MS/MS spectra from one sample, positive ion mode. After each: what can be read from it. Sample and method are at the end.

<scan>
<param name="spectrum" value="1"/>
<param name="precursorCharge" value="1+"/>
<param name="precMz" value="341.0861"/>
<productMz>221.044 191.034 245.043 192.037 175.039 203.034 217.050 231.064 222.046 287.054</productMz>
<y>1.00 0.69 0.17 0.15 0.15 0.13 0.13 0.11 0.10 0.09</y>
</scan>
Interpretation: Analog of Isobiflorin (Cc1cc(=O)c2c(O)cc(O)c(C3OC(CO)C(O)C(O)C3O)c2o1); mass difference -14.0157, -CH2. Ion C15H17O9+, neutral C15H16O9. The link is tentative. tR 1.1 min.
Peaks: 287.054: C15H11O6+ (3 H2O lost); 245.043: C13H9O5+ (C2H8O4 lost); 231.064: C13H11O4+ (C2H6O5 lost); 221.044: C11H9O5+ (C4H8O4 lost); 217.050: C12H9O4+ (C3H8O5 lost); 203.034: C11H7O4+ (C4H10O5 lost); 191.034: C10H7O4+ (C5H10O5 lost); 175.039: C10H7O3+ (C5H10O6 lost)

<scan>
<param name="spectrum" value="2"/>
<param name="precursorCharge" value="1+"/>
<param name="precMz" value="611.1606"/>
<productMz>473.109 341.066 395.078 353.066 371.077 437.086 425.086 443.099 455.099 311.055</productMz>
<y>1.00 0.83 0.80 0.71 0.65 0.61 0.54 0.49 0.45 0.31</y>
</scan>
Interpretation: Composition C27H31O16+; not identified further. Confidence 1.00. tR 3.2 min.
Peaks: 473.109: C23H21O11+ (C4H10O5 lost); 455.099: C16H23O15+ (C11H8O lost); 443.099: C22H19O10+ (C5H12O6 lost); 371.077: C19H15O8+; 353.066: C19H13O7+; 341.066: C18H13O7+; 311.055: C17H11O6+

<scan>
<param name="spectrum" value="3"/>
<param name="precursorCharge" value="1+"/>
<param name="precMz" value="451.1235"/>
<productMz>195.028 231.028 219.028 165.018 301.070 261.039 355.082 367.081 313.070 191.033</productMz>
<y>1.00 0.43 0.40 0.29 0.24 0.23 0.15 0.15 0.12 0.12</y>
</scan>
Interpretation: 2-(3,4-dihydroxyphenyl)-5,7-dihydroxy-6-[3,4,5-trihydroxy-6-(hydroxymethyl)oxan-2-yl]-2,3-dihydrochromen-4-one, C21H22O11, [M+H]+, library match (level 2). SMILES O=C1CC(c2ccc(O)c(O)c2)Oc2cc(O)c(C3OC(CO)C(O)C(O)C3O)c(O)c21. (Phenylpropanoids and polyketides / Flavonoids). tR 3.3 min.
Peaks: 367.081: C20H15O7+ (CH8O4 lost); 355.082: C19H15O7+ (C2H8O4 lost); 313.070: C17H13O6+ (C4H10O5 lost); 301.070: C16H13O6+ (C5H10O5 lost); 261.039: C13H9O6+ (C8H14O5 lost); 231.028: C12H7O5+; 219.028: C11H7O5+; 195.028: C9H7O5+; 191.033: C10H7O4+; 165.018: C8H5O4+

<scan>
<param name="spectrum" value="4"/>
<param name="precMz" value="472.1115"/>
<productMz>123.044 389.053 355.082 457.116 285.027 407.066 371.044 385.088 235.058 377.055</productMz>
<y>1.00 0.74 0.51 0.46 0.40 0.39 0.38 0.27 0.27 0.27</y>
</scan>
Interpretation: Unassigned. tR 3.6 min.

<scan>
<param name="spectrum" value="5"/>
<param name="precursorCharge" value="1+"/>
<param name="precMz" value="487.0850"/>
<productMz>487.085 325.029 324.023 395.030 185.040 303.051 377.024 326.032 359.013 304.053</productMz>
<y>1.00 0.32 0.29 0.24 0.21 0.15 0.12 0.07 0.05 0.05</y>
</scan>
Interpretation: Hyperoside, O=c1c(OC2OC(CO)C(O)C(O)C2O)c(-c2ccc(O)c(O)c2)oc2cc(O)cc(O)c12 or a close isomer (C21H20O12, [M+Na]+). Likely class: Flavonoids. Confidence 0.95. tR 3.8 min.
Ranked candidates for C21H20O12 [M+Na]+: Hyperoside, O=c1c(OC2OC(CO)C(O)C(O)C2O)c(-c2ccc(O)c(O)c2)oc2cc(O)cc(O)c12 0.41; Spiraeoside, O=c1c(O)c(-c2ccc(OC3OC(CO)C(O)C(O)C3O)c(O)c2)oc2cc(O)cc(O)c12 0.04; not listed 0.55
Peaks: 487.085: precursor; 325.029: C15H10NaO7+ (C6H10O5 lost); 324.023: C15H9NaO7+•; 303.051: C15H11O7+ (C6H9NaO5 lost)

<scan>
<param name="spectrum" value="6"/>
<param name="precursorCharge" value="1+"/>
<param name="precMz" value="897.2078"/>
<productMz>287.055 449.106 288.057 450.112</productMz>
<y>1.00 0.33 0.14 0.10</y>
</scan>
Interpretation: Composition C42H41O22+; not identified further. Likely class: Flavonoids. Confidence 0.94. tR 3.9 min.
Ranked candidates for C21H20O11 [2M+H]+: Luteolin-7-glucoside, O=c1cc(-c2ccc(O)c(O)c2)oc2cc(OC3OC(CO)C(O)C(O)C3O)cc(O)c12 0.30; Luteolin-4'-O-glucoside, O=c1cc(-c2ccc(OC3OC(CO)C(O)C(O)C3O)c(O)c2)oc2cc(O)cc(O)c12 0.06; kaempferol-7-O-hexoside, O=c1c(O)c(-c2ccc(O)cc2)oc2cc(OC3OC(CO)C(O)C(O)C3O)cc(O)c12 0.04; Plantaginin, O=c1cc(-c2ccc(O)cc2)oc2cc(OC3OC(CO)C(O)C(O)C3O)c(O)c(O)c12 0.04; not listed 0.56
Peaks: 449.106: C21H21O11+; 287.055: C15H11O6+

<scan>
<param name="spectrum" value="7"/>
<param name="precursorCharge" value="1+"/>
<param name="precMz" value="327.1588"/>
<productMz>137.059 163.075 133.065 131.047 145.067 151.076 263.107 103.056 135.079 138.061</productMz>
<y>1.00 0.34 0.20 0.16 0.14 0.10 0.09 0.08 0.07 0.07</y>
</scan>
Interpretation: Composition C20H23O4+; not identified further. Confidence 1.00. tR 4.2 min.
Ranked candidates: Secoisolariciresinol, COc1cc(CC(CO)C(CO)Cc2ccc(O)c(OC)c2)ccc1O as [M+H-2H2O]+ 0.30; COc1ccc2c(c1)CC(C1COc3ccc(OC)cc3C1)CO2 as [M+H]+ 0.03; not listed 0.67
Peaks: 263.107: C18H15O2+ (C2H8O2 lost); 163.075: C10H11O2+ (C10H12O2 lost); 151.076: C9H11O2+ (C11H12O2 lost); 137.059: C8H9O2+ (C12H14O2 lost); 135.079: C9H11O+ (C11H12O3 lost); 133.065: C9H9O+ (C11H14O3 lost)

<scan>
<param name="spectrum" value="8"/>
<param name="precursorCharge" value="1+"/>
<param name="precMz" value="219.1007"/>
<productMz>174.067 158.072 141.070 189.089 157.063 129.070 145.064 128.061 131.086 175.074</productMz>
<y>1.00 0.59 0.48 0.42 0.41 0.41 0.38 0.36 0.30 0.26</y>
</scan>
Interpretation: Composition C13H15O3+; not identified further. Confidence 1.00. tR 4.3 min.
Peaks: 189.089: C12H13O2+ (CH2O lost); 175.074: C11H11O2+ (C2H4O lost); 174.067: C11H10O2+•; 158.072: C11H10O+•; 145.064: C10H9O+ (C3H6O2 lost); 141.070: C11H9+ (C2H6O3 lost); 131.086: C10H11+ (C3H4O3 lost); 129.070: C10H9+ (C3H6O3 lost); 128.061: C10H8+•

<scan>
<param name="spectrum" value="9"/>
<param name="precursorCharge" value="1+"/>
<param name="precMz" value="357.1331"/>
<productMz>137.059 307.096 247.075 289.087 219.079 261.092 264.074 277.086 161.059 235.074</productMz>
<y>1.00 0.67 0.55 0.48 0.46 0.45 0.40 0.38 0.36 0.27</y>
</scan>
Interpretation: Composition C20H21O6+; not identified further. Confidence 1.00. tR 4.7 min.
Peaks: 307.096: C19H15O4+ (CH6O2 lost); 277.086: C18H13O3+ (C2H8O3 lost); 261.092: C18H13O2+ (C2H8O4 lost); 247.075: C17H11O2+ (C3H10O4 lost); 235.074: C16H11O2+ (C4H10O4 lost); 219.079: C16H11O+ (C4H10O5 lost); 161.059: C10H9O2+ (C10H12O4 lost); 137.059: C8H9O2+

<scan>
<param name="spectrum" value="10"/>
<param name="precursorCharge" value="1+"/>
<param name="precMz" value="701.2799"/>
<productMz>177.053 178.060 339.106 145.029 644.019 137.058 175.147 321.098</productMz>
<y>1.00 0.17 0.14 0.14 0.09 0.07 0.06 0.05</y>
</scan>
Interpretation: Likely formula C36H44O14 ([M+H]+, ion C36H45O14+). Likely class: Lignan glycosides. Confidence 0.97. tR 4.7 min.
Ranked candidates for C36H44O14 [M+H]+: COc1ccc(C=CC(=O)OCC2OC(Oc3ccc(CC(CO)C(CO)Cc4ccc(O)c(OC)c4)cc3OC)C(O)C(O)C2O)cc1O (in silico) 0.14; COc1cc(C=CC(=O)OCC2OC(Oc3ccc(CC(CO)C(CO)Cc4ccc(O)c(OC)c4)cc3OC)C(O)C(O)C2O)ccc1O 0.09; not listed 0.77
Peaks: 339.106: C16H19O8+; 321.098: C16H17O7+; 177.053: C10H9O3+; 175.147: C13H19+; 137.058: C8H9O2+

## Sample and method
Source given for the study: food metagenome
Mass spectrometer: maXis
Food category: food_source_plant
Extract: ethanol-water (19:1)
Method: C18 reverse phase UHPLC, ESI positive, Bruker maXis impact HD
Material: Tea_herbal
Setting: solid material, frozen
Project: GFOP - Food - Beverage - Data set 1
Tags: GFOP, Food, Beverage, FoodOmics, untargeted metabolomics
